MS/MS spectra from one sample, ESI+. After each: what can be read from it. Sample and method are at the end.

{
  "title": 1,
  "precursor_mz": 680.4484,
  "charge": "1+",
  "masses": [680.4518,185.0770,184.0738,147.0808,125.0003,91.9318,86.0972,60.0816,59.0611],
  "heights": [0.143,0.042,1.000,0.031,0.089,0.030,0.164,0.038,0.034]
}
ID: Composition C34H67NO10P+; not identified further. Eluted at 291 s.
Peak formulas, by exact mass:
  680.4518 = C34H67NO10P+ (precursor)
  184.0738 = C5H15NO4P+
  125.0003 = C2H6O4P+
  86.0972 = C5H12N+

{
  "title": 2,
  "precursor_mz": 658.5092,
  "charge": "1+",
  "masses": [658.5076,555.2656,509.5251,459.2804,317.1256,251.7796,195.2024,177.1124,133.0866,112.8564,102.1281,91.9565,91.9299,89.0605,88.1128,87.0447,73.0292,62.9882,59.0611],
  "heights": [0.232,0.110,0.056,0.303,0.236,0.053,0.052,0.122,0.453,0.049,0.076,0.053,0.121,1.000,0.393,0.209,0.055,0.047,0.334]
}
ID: Composition C33H72NO11+; not identified further. Likely class: Organooxygen compounds. Eluted at 268 s.
Peak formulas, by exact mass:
  658.5076 = C33H72NO11+ (precursor)
  459.2804 = C20H43O11+
  177.1124 = C8H17O4+
  133.0866 = C6H13O3+
  89.0605 = C4H9O2+
  87.0447 = C4H7O2+
  73.0292 = C3H5O2+

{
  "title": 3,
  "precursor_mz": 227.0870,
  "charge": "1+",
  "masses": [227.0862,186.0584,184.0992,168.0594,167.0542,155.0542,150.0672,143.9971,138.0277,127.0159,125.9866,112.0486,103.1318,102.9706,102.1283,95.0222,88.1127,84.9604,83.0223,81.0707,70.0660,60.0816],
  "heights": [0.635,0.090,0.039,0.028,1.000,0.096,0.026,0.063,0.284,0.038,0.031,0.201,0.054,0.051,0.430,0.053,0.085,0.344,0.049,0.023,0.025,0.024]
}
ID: Likely formula C5H12N6O3 ([M+Na]+, ion C5H12N6NaO3+). Eluted at 97 s.
Peak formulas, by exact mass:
  227.0862 = C5H12N6NaO3+ (precursor)
  167.0542 = C4H8N4NaO2+ (loss of CH4N2O)
  138.0277 = C3H5N3NaO2+ (loss of C2H7N3O)
  95.0222 = C2H4N2NaO+
Candidates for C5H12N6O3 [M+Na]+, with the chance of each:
  Dimethylene triurea, NC(=O)NCNC(=O)NCNC(N)=O: 0.41
  something else: 0.59

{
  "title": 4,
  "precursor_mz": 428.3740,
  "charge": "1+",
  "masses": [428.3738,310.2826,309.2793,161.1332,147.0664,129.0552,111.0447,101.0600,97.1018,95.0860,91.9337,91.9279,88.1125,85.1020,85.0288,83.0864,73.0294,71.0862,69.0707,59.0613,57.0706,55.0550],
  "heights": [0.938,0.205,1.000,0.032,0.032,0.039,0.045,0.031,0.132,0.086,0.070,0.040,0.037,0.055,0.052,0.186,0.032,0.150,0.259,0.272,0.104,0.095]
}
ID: Composition C25H50NO4+; not identified further. Eluted at 258 s.
Peak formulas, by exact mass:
  428.3738 = C25H50NO4+ (precursor)
  309.2793 = C20H37O2+
  111.0447 = C6H7O2+
  97.1018 = C7H13+
  95.0860 = C7H11+
  85.1020 = C6H13+
  85.0288 = C4H5O2+
  83.0864 = C6H11+
  71.0862 = C5H11+
  69.0707 = C5H9+
  57.0706 = C4H9+
  55.0550 = C4H7+
Candidates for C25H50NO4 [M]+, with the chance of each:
  CCCCCCCCC=CCCCCCCCC(=O)OCC[N+](C)(CCO)CCO: 0.21
  CCCCCCCCC=CCCCCCCCC(=O)OCC[N+](C)(C)CC(O)CO: 0.04
  something else: 0.75

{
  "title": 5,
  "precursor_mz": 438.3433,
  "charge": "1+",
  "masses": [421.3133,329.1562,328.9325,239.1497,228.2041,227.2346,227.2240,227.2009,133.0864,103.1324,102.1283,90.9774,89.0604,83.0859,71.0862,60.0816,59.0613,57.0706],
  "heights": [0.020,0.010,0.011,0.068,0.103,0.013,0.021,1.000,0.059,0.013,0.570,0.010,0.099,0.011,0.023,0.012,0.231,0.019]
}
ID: Composition C22H48NO7+; not identified further. Eluted at 201 s.
Peak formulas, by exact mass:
  239.1497 = C10H23O6+
  227.2009 = C14H27O2+
  133.0864 = C6H13O3+
  89.0604 = C4H9O2+

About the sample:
Acquired on: Q-Exactive
Preparation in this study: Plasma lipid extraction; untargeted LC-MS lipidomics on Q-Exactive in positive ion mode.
Run type: pooled QC
Title: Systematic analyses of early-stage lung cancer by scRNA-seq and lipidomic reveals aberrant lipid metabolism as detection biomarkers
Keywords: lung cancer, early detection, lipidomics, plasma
